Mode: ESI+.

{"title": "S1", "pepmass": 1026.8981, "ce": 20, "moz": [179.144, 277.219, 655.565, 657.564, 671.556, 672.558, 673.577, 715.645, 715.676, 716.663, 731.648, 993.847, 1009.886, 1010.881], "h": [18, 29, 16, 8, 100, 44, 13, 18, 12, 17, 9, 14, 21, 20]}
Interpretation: Unassigned. RT = 9.0 min

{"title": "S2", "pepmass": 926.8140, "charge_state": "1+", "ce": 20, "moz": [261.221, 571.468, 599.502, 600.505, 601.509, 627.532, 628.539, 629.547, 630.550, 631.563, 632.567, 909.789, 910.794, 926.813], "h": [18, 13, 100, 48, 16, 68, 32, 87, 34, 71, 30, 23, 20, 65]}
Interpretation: [M+NH4]+ of TG 56:5, C59H104O6 (rule-based lipid annotation). RT = 9.0 min.
Annotated peaks: 926.813 C59H108NO6+ (precursor); 910.794 C59H106O6+•; 909.789 C59H105O6+; 631.563 C41H75O4+; 629.547 C41H73O4+; 628.539 C41H72O4+•; 627.532 C41H71O4+; 599.502 C39H67O4+; 261.221 C18H29O+

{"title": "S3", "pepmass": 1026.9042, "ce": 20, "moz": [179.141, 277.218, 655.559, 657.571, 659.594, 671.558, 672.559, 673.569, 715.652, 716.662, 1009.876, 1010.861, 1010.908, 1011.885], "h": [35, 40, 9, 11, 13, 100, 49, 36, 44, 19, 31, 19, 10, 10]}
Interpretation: Unassigned. RT = 9.0 min

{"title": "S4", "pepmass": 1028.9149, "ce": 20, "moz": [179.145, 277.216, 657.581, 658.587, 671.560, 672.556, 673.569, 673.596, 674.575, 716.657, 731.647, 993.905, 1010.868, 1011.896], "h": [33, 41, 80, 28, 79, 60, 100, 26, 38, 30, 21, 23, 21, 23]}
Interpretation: No annotation. RT = 9.0 min

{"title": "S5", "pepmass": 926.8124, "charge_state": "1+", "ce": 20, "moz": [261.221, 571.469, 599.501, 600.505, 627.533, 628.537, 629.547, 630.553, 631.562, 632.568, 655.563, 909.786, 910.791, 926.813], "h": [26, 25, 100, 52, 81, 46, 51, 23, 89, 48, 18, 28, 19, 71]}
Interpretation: Lipid: TG 56:5 (C59H104O6, [M+NH4]+). RT = 9.0 min.
Annotated peaks: 926.813 C59H108NO6+ (precursor); 910.791 C58H104NO6+; 909.786 C59H105O6+; 655.563 C43H75O4+; 629.547 C41H73O4+; 627.533 C41H71O4+; 599.501 C39H67O4+; 571.469 C37H63O4+; 261.221 C18H29O+

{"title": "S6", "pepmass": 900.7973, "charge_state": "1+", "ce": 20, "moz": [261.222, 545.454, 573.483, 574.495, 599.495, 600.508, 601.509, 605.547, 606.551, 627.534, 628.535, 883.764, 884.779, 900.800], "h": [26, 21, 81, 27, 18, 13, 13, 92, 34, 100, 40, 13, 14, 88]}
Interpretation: triacylglycerol; TG 54:4; C57H102O6; [M+NH4]+. Only the total of carbons and double bonds is known. RT = 9.0 min.
Annotated peaks: 900.800 C57H106NO6+ (precursor); 884.779 C57H104O6+•; 627.534 C41H71O4+; 605.547 C39H73O4+; 601.509 C38H67NO4+•; 600.508 C39H68O4+•; 599.495 C38H65NO4+•; 574.495 C37H66O4+•; 545.454 C35H61O4+; 261.222 C18H29O+

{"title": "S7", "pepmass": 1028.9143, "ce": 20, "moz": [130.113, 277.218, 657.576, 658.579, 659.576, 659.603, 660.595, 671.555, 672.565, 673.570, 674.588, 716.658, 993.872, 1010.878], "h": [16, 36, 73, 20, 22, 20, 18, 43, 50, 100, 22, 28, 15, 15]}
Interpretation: Unknown. RT = 9.0 min

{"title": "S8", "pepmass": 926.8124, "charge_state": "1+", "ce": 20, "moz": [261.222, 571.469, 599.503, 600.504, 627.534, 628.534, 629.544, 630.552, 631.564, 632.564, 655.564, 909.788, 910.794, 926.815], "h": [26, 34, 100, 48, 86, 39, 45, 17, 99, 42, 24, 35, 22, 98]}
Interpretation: The ion is C59H108NO6+. Confidence 1.00. RT = 9.1 min.
Annotated peaks: 926.815 C59H108NO6+ (precursor); 910.794 C59H106O6+•; 909.788 C59H105O6+; 655.564 C43H75O4+; 631.564 C41H75O4+; 627.534 C41H71O4+; 599.503 C39H67O4+; 571.469 C37H63O4+; 261.222 C18H29O+

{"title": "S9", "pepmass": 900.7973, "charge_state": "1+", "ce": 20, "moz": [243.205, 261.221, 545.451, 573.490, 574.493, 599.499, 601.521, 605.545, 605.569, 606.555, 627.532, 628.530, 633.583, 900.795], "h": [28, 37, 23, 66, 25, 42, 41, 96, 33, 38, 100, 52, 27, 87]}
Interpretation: The ion is best explained as C57H106NO6+. RT = 9.1 min.
Annotated peaks: 900.795 C57H106NO6+ (precursor); 633.583 C41H77O4+; 628.530 C40H70NO4+; 627.532 C41H71O4+; 601.521 C39H69O4+; 573.490 C37H65O4+; 261.221 C18H29O+

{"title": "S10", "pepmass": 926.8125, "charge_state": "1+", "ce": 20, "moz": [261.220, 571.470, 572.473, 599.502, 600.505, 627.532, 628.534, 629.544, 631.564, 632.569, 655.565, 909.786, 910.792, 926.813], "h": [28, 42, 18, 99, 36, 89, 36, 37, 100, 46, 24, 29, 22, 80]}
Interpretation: The ion is C59H108NO6+. Confidence 1.00. RT = 9.1 min.
Annotated peaks: 926.813 C59H108NO6+ (precursor); 909.786 C59H105O6+; 655.565 C43H75O4+; 631.564 C41H75O4+; 627.532 C41H71O4+; 599.502 C39H67O4+; 571.470 C37H63O4+; 261.220 C18H29O+

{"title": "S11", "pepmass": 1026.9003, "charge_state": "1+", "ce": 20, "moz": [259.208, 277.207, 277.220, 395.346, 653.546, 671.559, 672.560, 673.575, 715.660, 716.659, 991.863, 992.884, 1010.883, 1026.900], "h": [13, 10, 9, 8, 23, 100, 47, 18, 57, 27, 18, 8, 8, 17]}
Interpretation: Level 4: C65H120NO7+. RT = 9.1 min.
Annotated peaks: 1026.900 C65H120NO7+ (precursor); 991.863 C65H115O6+; 716.659 C46H86NO4+; 715.660 C47H87O4+; 673.575 C43H77O5+; 671.559 C43H75O5+

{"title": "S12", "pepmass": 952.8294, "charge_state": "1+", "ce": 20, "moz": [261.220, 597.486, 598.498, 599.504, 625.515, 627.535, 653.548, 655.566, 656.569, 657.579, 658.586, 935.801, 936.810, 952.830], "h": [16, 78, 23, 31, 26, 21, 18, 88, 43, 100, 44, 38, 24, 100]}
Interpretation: [M+NH4]+ of TG 58:6, C61H106O6 (rule-based lipid annotation). Only the total of carbons and double bonds is known. RT = 9.1 min.
Annotated peaks: 952.830 C61H110NO6+ (precursor); 936.810 C61H108O6+•; 935.801 C61H107O6+; 658.586 C43H78O4+•; 657.579 C43H77O4+; 655.566 C43H75O4+; 653.548 C43H73O4+; 627.535 C41H71O4+; 625.515 C41H69O4+; 599.504 C39H67O4+; 598.498 C39H66O4+•; 597.486 C39H65O4+; 261.220 C18H29O+

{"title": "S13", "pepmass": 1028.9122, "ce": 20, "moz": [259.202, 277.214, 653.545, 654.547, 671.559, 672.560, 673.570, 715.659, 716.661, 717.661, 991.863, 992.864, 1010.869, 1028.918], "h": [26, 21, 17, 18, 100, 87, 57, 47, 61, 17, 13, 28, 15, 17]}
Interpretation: No annotation. RT = 9.1 min

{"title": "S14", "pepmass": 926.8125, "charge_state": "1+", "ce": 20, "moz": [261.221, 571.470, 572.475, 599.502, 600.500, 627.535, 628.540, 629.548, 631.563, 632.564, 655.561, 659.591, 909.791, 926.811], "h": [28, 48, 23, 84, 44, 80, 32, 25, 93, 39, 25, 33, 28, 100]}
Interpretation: The ion is C59H108NO6+. Likely class: Glycerolipids. Confidence 1.00. RT = 9.1 min.
Annotated peaks: 926.811 C59H108NO6+ (precursor); 909.791 C59H105O6+; 631.563 C41H75O4+; 629.548 C41H73O4+; 627.535 C41H71O4+; 600.500 C38H66NO4+; 599.502 C39H67O4+; 571.470 C37H63O4+; 261.221 C18H29O+

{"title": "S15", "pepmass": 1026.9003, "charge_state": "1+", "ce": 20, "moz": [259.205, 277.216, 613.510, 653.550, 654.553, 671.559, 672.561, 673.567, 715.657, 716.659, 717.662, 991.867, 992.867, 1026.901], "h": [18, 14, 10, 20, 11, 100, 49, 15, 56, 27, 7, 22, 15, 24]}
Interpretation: The ion is best explained as C65H120NO7+. RT = 9.1 min.
Annotated peaks: 1026.901 C65H120NO7+ (precursor); 992.867 C64H114NO6+; 991.867 C65H115O6+; 715.657 C47H87O4+; 671.559 C43H75O5+; 653.550 C43H73O4+; 277.216 C18H29O2+; 259.205 C18H27O+

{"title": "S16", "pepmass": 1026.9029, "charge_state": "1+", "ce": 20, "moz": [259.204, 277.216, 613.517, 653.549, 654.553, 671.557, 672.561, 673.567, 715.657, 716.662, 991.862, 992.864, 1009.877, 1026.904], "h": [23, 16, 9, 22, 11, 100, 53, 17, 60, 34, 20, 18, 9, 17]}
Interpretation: Formula only (level 4): ion C65H120NO7+; adduct uncertain. RT = 9.1 min.
Annotated peaks: 1026.904 C65H120NO7+ (precursor); 1009.877 C65H117O7+; 992.864 C64H114NO6+; 715.657 C47H87O4+; 671.557 C43H75O5+; 653.549 C43H73O4+; 613.517 C40H69O4+; 277.216 C18H29O2+; 259.204 C18H27O+

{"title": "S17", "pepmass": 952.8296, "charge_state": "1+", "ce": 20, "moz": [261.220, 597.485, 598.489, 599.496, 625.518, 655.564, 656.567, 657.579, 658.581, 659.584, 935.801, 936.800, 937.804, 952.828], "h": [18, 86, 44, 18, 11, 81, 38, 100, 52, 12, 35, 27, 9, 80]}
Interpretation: The ion is C61H110NO6+. Likely class: Glycerolipids. Confidence 1.00. RT = 9.1 min.
Annotated peaks: 952.828 C61H110NO6+ (precursor); 936.800 C60H106NO6+; 935.801 C61H107O6+; 657.579 C43H77O4+; 655.564 C43H75O4+; 625.518 C41H69O4+; 597.485 C39H65O4+; 261.220 C18H29O+

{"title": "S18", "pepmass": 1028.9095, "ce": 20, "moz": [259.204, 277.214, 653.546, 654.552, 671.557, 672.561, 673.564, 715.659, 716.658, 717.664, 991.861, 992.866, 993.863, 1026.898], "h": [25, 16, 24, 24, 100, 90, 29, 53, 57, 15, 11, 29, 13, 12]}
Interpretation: Unassigned. RT = 9.1 min

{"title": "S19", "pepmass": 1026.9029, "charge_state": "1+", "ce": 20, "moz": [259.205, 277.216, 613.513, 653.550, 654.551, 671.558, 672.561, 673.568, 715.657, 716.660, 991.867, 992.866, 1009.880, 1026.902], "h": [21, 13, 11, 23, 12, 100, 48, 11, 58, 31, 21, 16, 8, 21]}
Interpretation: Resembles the [M+NH4]+ spectrum of TG 60:5;O (m/z 998.8746); the precursor differs by +C2H4. (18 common, 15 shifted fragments) Ion C65H120NO7+, neutral C65H116O7. Suggests C2H4 more (chain two carbons longer, or two methyls). The scaffold is a hypothesis. RT = 9.1 min.
Annotated peaks: 1026.902 C65H120NO7+ (precursor); 992.866 C64H114NO6+; 991.867 C65H115O6+; 715.657 C47H87O4+; 671.558 C43H75O5+; 653.550 C43H73O4+; 277.216 C18H29O2+; 259.205 C18H27O+

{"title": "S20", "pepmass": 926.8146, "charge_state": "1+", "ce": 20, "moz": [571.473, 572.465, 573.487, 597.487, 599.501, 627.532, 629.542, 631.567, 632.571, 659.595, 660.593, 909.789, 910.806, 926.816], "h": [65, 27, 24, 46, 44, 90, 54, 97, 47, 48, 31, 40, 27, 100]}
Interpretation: The ion is C59H108NO6+. Confidence 0.98. RT = 9.1 min.
Annotated peaks: 926.816 C59H108NO6+ (precursor); 909.789 C59H105O6+; 660.593 C42H78NO4+; 659.595 C43H79O4+; 631.567 C41H75O4+; 627.532 C41H71O4+; 599.501 C39H67O4+; 597.487 C39H65O4+; 573.487 C37H65O4+; 572.465 C36H62NO4+; 571.473 C37H63O4+

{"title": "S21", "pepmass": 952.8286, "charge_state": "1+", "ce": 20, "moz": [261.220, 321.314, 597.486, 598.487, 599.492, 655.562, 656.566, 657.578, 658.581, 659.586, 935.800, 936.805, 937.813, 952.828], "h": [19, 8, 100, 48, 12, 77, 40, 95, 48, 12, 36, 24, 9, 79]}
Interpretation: The ion is C61H110NO6+. Confidence 1.00. RT = 9.2 min.
Annotated peaks: 952.828 C61H110NO6+ (precursor); 936.805 C60H106NO6+; 657.578 C43H77O4+; 655.562 C43H75O4+; 597.486 C39H65O4+; 321.314 C22H41O+

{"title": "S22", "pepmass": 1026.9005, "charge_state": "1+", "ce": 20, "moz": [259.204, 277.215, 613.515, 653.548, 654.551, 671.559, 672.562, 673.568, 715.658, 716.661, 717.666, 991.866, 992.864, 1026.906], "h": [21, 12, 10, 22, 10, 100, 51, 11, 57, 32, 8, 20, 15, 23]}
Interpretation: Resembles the [M+NH4]+ spectrum of TG 60:5;O (m/z 998.8746); the precursor differs by +C2H4. 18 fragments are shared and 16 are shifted. Ion C65H120NO7+, neutral C65H116O7. Most simply C2H4 more (chain two carbons longer, or two methyls), position undetermined. Treat the relationship as a lead only. RT = 9.2 min.
Annotated peaks: 1026.906 C65H120NO7+ (precursor); 992.864 C64H114NO6+; 991.866 C65H115O6+; 715.658 C47H87O4+; 671.559 C43H75O5+; 653.548 C43H73O4+; 613.515 C40H69O4+; 277.215 C18H29O2+; 259.204 C18H27O+

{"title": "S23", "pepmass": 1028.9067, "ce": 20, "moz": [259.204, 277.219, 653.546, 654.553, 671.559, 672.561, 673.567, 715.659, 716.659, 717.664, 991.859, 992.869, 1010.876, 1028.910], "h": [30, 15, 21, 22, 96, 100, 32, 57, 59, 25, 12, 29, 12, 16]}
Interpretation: No annotation. RT = 9.2 min

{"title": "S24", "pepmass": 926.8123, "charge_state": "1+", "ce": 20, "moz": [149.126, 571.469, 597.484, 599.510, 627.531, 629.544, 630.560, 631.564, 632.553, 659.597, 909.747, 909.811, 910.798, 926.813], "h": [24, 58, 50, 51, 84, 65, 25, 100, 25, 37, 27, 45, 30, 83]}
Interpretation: The ion is C59H108NO6+. Confidence 0.97. RT = 9.2 min.
Annotated peaks: 926.813 C59H108NO6+ (precursor); 910.798 C59H106O6+•; 909.811 C59H107NO5+•; 659.597 C43H79O4+; 631.564 C41H75O4+; 630.560 C41H74O4+•; 627.531 C41H71O4+; 597.484 C39H65O4+; 571.469 C37H63O4+

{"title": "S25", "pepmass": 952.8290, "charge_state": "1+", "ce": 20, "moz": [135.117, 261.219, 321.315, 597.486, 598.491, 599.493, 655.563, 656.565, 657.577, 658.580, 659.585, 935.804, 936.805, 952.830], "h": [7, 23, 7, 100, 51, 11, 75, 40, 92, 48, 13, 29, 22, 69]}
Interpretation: The ion is C61H110NO6+. Confidence 1.00. RT = 9.2 min.
Annotated peaks: 952.830 C61H110NO6+ (precursor); 936.805 C60H106NO6+; 935.804 C61H107O6+; 658.580 C42H76NO4+; 656.565 C42H74NO4+; 655.563 C43H75O4+; 597.486 C39H65O4+; 321.315 C22H41O+; 135.117 C10H15+

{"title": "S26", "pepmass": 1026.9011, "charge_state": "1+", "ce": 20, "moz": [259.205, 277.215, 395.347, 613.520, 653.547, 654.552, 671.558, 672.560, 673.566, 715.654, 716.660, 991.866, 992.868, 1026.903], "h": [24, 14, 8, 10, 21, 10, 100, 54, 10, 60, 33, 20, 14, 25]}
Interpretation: Formula only (level 4): ion C65H120NO7+; adduct uncertain. RT = 9.2 min.
Annotated peaks: 1026.903 C65H120NO7+ (precursor); 992.868 C64H114NO6+; 991.866 C65H115O6+; 716.660 C46H86NO4+; 672.560 C42H74NO5+; 671.558 C43H75O5+; 653.547 C43H73O4+; 613.520 C40H69O4+; 277.215 C18H29O2+; 259.205 C18H27O+

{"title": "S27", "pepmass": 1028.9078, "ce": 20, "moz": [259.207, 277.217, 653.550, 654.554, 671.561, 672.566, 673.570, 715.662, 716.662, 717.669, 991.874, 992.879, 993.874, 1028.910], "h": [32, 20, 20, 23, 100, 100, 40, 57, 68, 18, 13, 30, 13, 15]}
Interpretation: No annotation. RT = 9.2 min

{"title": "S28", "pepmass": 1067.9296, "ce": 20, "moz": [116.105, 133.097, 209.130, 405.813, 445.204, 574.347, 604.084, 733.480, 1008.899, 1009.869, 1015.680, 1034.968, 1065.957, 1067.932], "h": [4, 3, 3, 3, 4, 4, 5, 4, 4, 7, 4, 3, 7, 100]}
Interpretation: Unknown. RT = 9.2 min

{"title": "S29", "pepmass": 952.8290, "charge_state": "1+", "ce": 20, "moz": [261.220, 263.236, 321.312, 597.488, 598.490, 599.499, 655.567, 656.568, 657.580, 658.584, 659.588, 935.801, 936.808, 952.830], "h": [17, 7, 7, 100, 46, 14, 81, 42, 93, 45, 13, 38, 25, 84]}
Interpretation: triacylglycerol; TG 58:6; C61H106O6; [M+NH4]+. RT = 9.2 min.
Annotated peaks: 952.830 C61H110NO6+ (precursor); 935.801 C61H107O6+; 657.580 C43H77O4+; 655.567 C43H75O4+; 597.488 C39H65O4+; 263.236 C18H31O+; 261.220 C18H29O+

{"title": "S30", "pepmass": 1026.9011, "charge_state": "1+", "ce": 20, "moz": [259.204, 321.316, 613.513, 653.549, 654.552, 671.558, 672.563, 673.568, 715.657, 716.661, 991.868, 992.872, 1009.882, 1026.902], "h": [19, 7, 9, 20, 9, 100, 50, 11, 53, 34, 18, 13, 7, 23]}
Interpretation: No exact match. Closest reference: TG 60:5;O ([M+NH4]+ 998.8746), shifted by +28.0313 (+C2H4). 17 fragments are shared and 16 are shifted. So [M+NH4]+ of C65H116O7. Probably C2H4 more (chain two carbons longer, or two methyls); the site is not known. Treat the relationship as a lead only. RT = 9.2 min.
Annotated peaks: 1026.902 C65H120NO7+ (precursor); 715.657 C47H87O4+; 671.558 C43H75O5+; 653.549 C43H73O4+; 321.316 C22H41O+; 259.204 C18H27O+

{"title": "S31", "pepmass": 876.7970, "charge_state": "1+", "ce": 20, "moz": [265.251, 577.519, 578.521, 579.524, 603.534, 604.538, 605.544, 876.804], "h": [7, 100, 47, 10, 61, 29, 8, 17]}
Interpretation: triacylglycerol; TG 52:2; C55H102O6; [M+NH4]+. RT = 9.2 min.
Annotated peaks: 876.804 C55H106NO6+ (precursor); 603.534 C39H71O4+; 577.519 C37H69O4+; 265.251 C18H33O+

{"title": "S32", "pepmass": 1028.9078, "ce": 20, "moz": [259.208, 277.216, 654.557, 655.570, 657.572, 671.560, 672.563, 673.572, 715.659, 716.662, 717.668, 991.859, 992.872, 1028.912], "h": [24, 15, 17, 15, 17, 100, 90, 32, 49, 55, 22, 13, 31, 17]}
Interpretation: Not annotated. RT = 9.2 min

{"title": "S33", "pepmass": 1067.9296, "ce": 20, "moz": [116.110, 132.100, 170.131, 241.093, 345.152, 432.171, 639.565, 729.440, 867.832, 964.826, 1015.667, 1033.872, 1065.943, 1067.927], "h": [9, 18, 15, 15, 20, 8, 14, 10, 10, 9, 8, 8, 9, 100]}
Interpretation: No annotation. RT = 9.2 min

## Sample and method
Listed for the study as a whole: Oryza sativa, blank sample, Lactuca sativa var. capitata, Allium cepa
Acquired on: Waters Xevo G2 Q-Tof
Sample: organism: Brassica napus; tissue: seed
Title: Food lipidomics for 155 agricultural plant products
